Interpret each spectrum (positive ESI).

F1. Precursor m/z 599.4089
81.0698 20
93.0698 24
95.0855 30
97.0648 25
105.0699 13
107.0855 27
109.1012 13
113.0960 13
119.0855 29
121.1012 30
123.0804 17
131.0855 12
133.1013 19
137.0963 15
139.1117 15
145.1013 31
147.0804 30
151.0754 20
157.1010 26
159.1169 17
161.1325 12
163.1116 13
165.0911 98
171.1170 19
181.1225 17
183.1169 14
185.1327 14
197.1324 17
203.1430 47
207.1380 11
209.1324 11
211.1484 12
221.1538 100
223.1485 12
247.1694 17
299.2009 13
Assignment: Best ion formula, uncertain: C40H55O4+. Observed at 944 s.
Annotated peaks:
81.0698 C6H9+
93.0698 C7H9+
95.0855 C7H11+
97.0648 C6H9O+
105.0699 C8H9+
107.0855 C8H11+
109.1012 C8H13+
113.0960 C7H13O+
119.0855 C9H11+
121.1012 C9H13+
123.0804 C8H11O+
131.0855 C10H11+
133.1013 C10H13+
137.0963 C9H13O+
139.1117 C9H15O+
145.1013 C11H13+
147.0804 C10H11O+
151.0754 C9H11O2+
157.1010 C12H13+
159.1169 C12H15+
161.1325 C12H17+
163.1116 C11H15O+
165.0911 C10H13O2+
171.1170 C13H15+
181.1225 C11H17O2+
183.1169 C14H15+
185.1327 C14H17+
197.1324 C15H17+
203.1430 C14H19O+
207.1380 C13H19O2+
209.1324 C16H17+
211.1484 C16H19+
221.1538 C14H21O2+
223.1485 C17H19+
247.1694 C16H23O2+
299.2009 C20H27O2+

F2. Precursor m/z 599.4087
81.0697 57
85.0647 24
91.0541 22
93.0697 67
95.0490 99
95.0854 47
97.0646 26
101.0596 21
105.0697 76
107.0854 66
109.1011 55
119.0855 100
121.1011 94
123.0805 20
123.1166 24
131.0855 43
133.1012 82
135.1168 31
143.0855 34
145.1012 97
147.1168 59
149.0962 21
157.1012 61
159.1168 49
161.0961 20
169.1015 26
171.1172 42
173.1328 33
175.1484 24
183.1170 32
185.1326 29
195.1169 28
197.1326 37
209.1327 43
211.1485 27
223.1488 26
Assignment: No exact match. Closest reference: Astaxanthin, CC(C=CC=C(C)C=CC1C(C)C(=O)C(=O)CC1(C)C)=CC=CC=C(C)C=CC=C(C)C=CC1C(C)C(=O)C(=O)CC1(C)C ([M+H]+ 597.3938), shifted by +2.0157 (+H2). Likely C40H54O4, observed as [M+H]+. Reads as two more hydrogens (a reduced form). The formula is firmer than the structure. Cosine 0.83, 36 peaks. Observed at 986 s.
Annotated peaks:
81.0697 C6H9+
93.0697 C7H9+
95.0490 C6H7O+
95.0854 C7H11+
97.0646 C6H9O+
105.0697 C8H9+
107.0854 C8H11+
109.1011 C8H13+
119.0855 C9H11+
121.1011 C9H13+
123.1166 C9H15+
131.0855 C10H11+
133.1012 C10H13+
135.1168 C10H15+
143.0855 C11H11+
145.1012 C11H13+
147.1168 C11H15+
157.1012 C12H13+
159.1168 C12H15+
161.0961 C11H13O+
169.1015 C13H13+
171.1172 C13H15+
173.1328 C13H17+
175.1484 C13H19+
183.1170 C14H15+
185.1326 C14H17+
195.1169 C15H15+
197.1326 C15H17+
209.1327 C16H17+
211.1485 C16H19+
223.1488 C17H19+

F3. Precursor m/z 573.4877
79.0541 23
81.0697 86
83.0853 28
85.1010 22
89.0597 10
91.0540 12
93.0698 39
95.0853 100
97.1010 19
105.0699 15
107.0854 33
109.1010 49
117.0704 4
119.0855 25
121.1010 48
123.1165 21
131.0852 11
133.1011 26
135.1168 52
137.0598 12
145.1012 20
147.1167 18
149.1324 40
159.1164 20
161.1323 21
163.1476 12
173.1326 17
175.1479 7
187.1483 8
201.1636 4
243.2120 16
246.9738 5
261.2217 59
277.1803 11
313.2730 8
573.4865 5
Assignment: Best ion formula, uncertain: C37H65O4+. Observed at 958 s.
Annotated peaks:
79.0541 C6H7+
81.0697 C6H9+
83.0853 C6H11+
85.1010 C6H13+
91.0540 C7H7+
93.0698 C7H9+
95.0853 C7H11+
97.1010 C7H13+
105.0699 C8H9+
107.0854 C8H11+
109.1010 C8H13+
119.0855 C9H11+
121.1010 C9H13+
123.1165 C9H15+
131.0852 C10H11+
133.1011 C10H13+
135.1168 C10H15+
137.0598 C8H9O2+
145.1012 C11H13+
147.1167 C11H15+
149.1324 C11H17+
159.1164 C12H15+
161.1323 C12H17+
163.1476 C12H19+
173.1326 C13H17+
175.1479 C13H19+
187.1483 C14H19+
201.1636 C15H21+
261.2217 C18H29O+
277.1803 C17H25O3+
313.2730 C19H37O3+
573.4865 C37H65O4+ precursor

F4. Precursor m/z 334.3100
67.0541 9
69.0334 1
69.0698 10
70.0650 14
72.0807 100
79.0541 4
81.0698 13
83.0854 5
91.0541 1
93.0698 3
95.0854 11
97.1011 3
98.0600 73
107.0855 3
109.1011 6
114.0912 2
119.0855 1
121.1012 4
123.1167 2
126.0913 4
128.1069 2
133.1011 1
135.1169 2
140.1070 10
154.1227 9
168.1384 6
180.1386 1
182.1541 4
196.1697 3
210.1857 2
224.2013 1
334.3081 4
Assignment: Ion formula C22H40NO+; adduct and structure open. Likely class: Pyrrolidines. Observed at 936 s.
Annotated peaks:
67.0541 C5H7+
69.0698 C5H9+
70.0650 C4H8N+
72.0807 C4H10N+
81.0698 C6H9+
83.0854 C6H11+
95.0854 C7H11+
98.0600 C5H8NO+
109.1011 C8H13+
140.1070 C8H14NO+
154.1227 C9H16NO+
168.1384 C10H18NO+
182.1541 C11H20NO+
334.3081 C22H40NO+ precursor

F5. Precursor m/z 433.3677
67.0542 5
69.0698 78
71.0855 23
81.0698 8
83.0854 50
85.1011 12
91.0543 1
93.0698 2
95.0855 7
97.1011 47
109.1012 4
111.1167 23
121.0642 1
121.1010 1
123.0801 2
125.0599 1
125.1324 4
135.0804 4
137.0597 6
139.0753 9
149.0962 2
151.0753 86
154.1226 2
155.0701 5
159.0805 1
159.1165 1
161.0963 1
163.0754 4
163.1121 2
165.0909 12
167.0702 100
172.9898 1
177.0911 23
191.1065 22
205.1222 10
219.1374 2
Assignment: Ion formula C28H49O3+; adduct and structure open. Likely class: Prenol lipids. Observed at 915 s.
Annotated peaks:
67.0542 C5H7+
69.0698 C5H9+
71.0855 C5H11+
81.0698 C6H9+
83.0854 C6H11+
85.1011 C6H13+
95.0855 C7H11+
97.1011 C7H13+
111.1167 C8H15+
135.0804 C9H11O+
137.0597 C8H9O2+
139.0753 C8H11O2+
151.0753 C9H11O2+
155.0701 C8H11O3+
165.0909 C10H13O2+
167.0702 C9H11O3+
177.0911 C11H13O2+
191.1065 C12H15O2+
205.1222 C13H17O2+

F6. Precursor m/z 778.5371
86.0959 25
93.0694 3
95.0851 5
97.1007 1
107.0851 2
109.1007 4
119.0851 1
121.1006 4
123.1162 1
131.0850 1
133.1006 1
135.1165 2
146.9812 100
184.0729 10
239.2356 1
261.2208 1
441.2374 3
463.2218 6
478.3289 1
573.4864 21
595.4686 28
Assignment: Ion C42H78NNaO8P+, likely [M+Na]+ of C42H78NO8P; structure open. Likely class: Glycerophospholipids. Observed at 940 s.
Annotated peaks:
86.0959 C5H12N+
95.0851 C7H11+
146.9812 C2H5NaO4P+
463.2218 C23H37NaO6P+

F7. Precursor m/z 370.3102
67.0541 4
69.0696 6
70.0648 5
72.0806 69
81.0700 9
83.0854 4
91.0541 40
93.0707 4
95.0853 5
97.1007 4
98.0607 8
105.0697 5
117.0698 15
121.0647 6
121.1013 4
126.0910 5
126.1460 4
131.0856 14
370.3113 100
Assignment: Ion formula C25H40NO+; adduct and structure open. Observed at 948 s.
Annotated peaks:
67.0541 C5H7+
69.0696 C5H9+
70.0648 C4H8N+
72.0806 C4H10N+
81.0700 C6H9+
83.0854 C6H11+
91.0541 C7H7+
93.0707 C7H9+
95.0853 C7H11+
97.1007 C7H13+
98.0607 C5H8NO+
105.0697 C8H9+
117.0698 C9H9+
121.0647 C8H9O+
121.1013 C9H13+
126.0910 C7H12NO+
131.0856 C10H11+
370.3113 C25H40NO+ precursor
Structure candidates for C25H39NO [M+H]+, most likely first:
23% 15-phenyl-1-pyrrolidin-1-ylpentadec-9-en-1-one, O=C(CCCCCCCC=CCCCCCc1ccccc1)N1CCCC1
77% other

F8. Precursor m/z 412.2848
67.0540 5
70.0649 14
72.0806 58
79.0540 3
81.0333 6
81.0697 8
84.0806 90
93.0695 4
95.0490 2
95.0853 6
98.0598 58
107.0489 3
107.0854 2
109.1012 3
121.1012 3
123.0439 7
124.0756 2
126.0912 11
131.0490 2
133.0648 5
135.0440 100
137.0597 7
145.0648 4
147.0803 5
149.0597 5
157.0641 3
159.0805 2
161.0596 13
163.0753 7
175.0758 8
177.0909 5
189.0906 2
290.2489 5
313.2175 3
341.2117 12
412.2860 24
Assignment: Ion formula C26H38NO3+; adduct and structure open. Likely class: Benzodioxoles. Observed at 890 s.
Annotated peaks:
67.0540 C5H7+
70.0649 C4H8N+
72.0806 C4H10N+
81.0333 C5H5O+
81.0697 C6H9+
84.0806 C5H10N+
95.0853 C7H11+
98.0598 C5H8NO+
123.0439 C7H7O2+
126.0912 C7H12NO+
133.0648 C9H9O+
135.0440 C8H7O2+
137.0597 C8H9O2+
147.0803 C10H11O+
149.0597 C9H9O2+
161.0596 C10H9O2+
163.0753 C10H11O2+
175.0758 C11H11O2+
177.0909 C11H13O2+
341.2117 C22H29O3+
412.2860 C26H38NO3+ precursor

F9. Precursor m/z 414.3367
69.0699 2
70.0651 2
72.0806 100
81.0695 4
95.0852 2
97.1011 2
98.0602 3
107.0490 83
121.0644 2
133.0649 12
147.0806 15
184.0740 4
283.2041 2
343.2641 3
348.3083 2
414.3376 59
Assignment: Best ion formula, uncertain: C27H44NO2+. Observed at 898 s.
Annotated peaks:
72.0806 C4H10N+
81.0695 C6H9+
107.0490 C7H7O+
133.0649 C9H9O+
147.0806 C10H11O+
414.3376 C27H44NO2+ precursor

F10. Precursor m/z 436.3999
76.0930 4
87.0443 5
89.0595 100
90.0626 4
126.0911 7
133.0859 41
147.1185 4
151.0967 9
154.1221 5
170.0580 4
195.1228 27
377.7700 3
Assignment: Ion C24H54NO5+, likely [M+NH4]+ of C24H50O5; structure open. Observed at 904 s.
Annotated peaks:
87.0443 C4H7O2+
151.0967 C6H15O4+
154.1221 C9H16NO+
195.1228 C8H19O5+
Structure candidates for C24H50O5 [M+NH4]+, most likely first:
51% 2-[2-[2-(2-hexadecoxyethoxy)ethoxy]ethoxy]ethanol, CCCCCCCCCCCCCCCCOCCOCCOCCOCCO
49% other

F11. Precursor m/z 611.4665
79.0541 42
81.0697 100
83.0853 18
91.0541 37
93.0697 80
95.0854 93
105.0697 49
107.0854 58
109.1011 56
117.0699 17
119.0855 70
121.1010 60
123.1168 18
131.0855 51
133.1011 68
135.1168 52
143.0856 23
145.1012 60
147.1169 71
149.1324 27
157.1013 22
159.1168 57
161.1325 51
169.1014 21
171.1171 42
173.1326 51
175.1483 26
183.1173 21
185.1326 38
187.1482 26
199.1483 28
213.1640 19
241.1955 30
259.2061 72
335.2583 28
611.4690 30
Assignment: Ion formula C39H63O5+; adduct and structure open. Observed at 951 s.
Annotated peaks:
79.0541 C6H7+
81.0697 C6H9+
83.0853 C6H11+
91.0541 C7H7+
93.0697 C7H9+
95.0854 C7H11+
105.0697 C8H9+
107.0854 C8H11+
109.1011 C8H13+
117.0699 C9H9+
119.0855 C9H11+
121.1010 C9H13+
123.1168 C9H15+
131.0855 C10H11+
133.1011 C10H13+
135.1168 C10H15+
143.0856 C11H11+
145.1012 C11H13+
147.1169 C11H15+
149.1324 C11H17+
157.1013 C12H13+
159.1168 C12H15+
161.1325 C12H17+
169.1014 C13H13+
171.1171 C13H15+
173.1326 C13H17+
175.1483 C13H19+
183.1173 C14H15+
185.1326 C14H17+
187.1482 C14H19+
199.1483 C15H19+
213.1640 C16H21+
241.1955 C18H25+
259.2061 C18H27O+
335.2583 C21H35O3+
611.4690 C39H63O5+ precursor

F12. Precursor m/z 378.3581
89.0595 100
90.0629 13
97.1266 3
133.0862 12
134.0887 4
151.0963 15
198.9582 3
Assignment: Ion C21H48NO4+, likely [M+NH4]+ of C21H44O4; structure open. Likely class: Organooxygen compounds. Observed at 869 s.
Annotated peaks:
151.0963 C6H15O4+
Structure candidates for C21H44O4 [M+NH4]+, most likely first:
48% 2-[2-(2-pentadecoxyethoxy)ethoxy]ethanol, CCCCCCCCCCCCCCCOCCOCCOCCO
52% other

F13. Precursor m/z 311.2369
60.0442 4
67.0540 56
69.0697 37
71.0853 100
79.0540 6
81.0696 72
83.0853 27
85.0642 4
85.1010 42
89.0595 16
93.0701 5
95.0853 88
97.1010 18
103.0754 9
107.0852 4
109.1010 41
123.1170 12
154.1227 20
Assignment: Best ion formula, uncertain: C22H31O+. Observed at 948 s.
Annotated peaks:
67.0540 C5H7+
69.0697 C5H9+
71.0853 C5H11+
79.0540 C6H7+
81.0696 C6H9+
83.0853 C6H11+
85.1010 C6H13+
93.0701 C7H9+
95.0853 C7H11+
97.1010 C7H13+
107.0852 C8H11+
109.1010 C8H13+
123.1170 C9H15+

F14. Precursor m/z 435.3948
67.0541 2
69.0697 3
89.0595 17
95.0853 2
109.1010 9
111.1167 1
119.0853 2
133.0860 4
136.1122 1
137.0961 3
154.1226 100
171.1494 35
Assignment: Ion formula C27H51N2O2+; adduct and structure open. Observed at 909 s.
Annotated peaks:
109.1010 C8H13+
154.1226 C9H16NO+
171.1494 C9H19N2O+

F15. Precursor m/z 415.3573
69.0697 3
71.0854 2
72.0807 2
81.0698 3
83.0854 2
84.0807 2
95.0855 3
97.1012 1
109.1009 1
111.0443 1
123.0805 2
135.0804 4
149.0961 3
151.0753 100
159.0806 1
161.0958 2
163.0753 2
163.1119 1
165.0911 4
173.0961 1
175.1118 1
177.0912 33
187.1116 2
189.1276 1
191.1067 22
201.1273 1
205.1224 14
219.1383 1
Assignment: Best ion formula, uncertain: C28H47O2+. Observed at 915 s.
Annotated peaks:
151.0753 C9H11O2+
165.0911 C10H13O2+
177.0912 C11H13O2+
191.1067 C12H15O2+
205.1224 C13H17O2+

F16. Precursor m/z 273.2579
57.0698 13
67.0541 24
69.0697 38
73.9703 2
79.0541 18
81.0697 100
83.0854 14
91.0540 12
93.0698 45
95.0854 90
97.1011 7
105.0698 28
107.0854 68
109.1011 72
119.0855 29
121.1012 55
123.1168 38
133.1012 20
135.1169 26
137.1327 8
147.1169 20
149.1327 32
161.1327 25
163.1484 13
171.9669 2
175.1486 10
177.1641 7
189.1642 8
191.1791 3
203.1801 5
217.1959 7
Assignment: Ion formula C20H33+; adduct and structure open. Observed at 922 s.
Annotated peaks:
57.0698 C4H9+
67.0541 C5H7+
69.0697 C5H9+
79.0541 C6H7+
81.0697 C6H9+
83.0854 C6H11+
91.0540 C7H7+
93.0698 C7H9+
95.0854 C7H11+
97.1011 C7H13+
105.0698 C8H9+
107.0854 C8H11+
109.1011 C8H13+
119.0855 C9H11+
121.1012 C9H13+
123.1168 C9H15+
133.1012 C10H13+
135.1169 C10H15+
137.1327 C10H17+
147.1169 C11H15+
149.1327 C11H17+
161.1327 C12H17+
163.1484 C12H19+
175.1486 C13H19+
177.1641 C13H21+
189.1642 C14H21+
203.1801 C15H23+

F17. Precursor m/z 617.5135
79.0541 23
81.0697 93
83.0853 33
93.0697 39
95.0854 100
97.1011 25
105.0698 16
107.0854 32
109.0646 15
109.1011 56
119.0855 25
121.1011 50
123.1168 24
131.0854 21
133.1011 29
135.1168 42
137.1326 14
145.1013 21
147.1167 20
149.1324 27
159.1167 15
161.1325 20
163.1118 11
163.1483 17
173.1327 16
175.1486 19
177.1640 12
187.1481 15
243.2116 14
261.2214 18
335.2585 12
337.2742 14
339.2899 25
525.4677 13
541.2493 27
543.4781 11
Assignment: Best ion formula, uncertain: C39H69O5+. Observed at 926 s.
Annotated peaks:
79.0541 C6H7+
81.0697 C6H9+
83.0853 C6H11+
93.0697 C7H9+
95.0854 C7H11+
97.1011 C7H13+
105.0698 C8H9+
107.0854 C8H11+
109.0646 C7H9O+
109.1011 C8H13+
119.0855 C9H11+
121.1011 C9H13+
123.1168 C9H15+
131.0854 C10H11+
133.1011 C10H13+
135.1168 C10H15+
137.1326 C10H17+
145.1013 C11H13+
147.1167 C11H15+
149.1324 C11H17+
159.1167 C12H15+
161.1325 C12H17+
163.1118 C11H15O+
163.1483 C12H19+
173.1327 C13H17+
175.1486 C13H19+
177.1640 C13H21+
187.1481 C14H19+
261.2214 C18H29O+
335.2585 C21H35O3+
337.2742 C21H37O3+
339.2899 C21H39O3+
525.4677 C36H61O2+
543.4781 C36H63O3+

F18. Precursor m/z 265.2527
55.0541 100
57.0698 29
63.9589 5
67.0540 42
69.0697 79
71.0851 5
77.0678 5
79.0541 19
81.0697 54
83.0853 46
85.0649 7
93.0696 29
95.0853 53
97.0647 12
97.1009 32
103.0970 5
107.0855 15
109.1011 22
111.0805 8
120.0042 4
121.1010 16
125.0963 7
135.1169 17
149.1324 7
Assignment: Lipid FA 18:1 (C18H34O2, [M+H-H2O]+), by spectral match. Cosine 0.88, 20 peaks. Observed at 891 s.
Annotated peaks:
55.0541 C4H7+
57.0698 C4H9+
67.0540 C5H7+
69.0697 C5H9+
71.0851 C5H11+
79.0541 C6H7+
81.0697 C6H9+
83.0853 C6H11+
85.0649 C5H9O+
93.0696 C7H9+
95.0853 C7H11+
97.0647 C6H9O+
97.1009 C7H13+
107.0855 C8H11+
109.1011 C8H13+
111.0805 C7H11O+
121.1010 C9H13+
125.0963 C8H13O+
135.1169 C10H15+
149.1324 C11H17+

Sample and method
Organism or sample type: Piper
MS platform: Orbitrap ID-X
Study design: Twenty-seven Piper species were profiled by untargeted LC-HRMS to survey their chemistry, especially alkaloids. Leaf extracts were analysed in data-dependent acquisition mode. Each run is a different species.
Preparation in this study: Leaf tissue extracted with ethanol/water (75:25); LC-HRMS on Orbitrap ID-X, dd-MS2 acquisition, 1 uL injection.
Extract: ethanol/water 75:25
Material: leaf
Method: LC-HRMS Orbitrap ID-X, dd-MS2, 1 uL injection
Title: Piper Plants LC-HRMS Screening
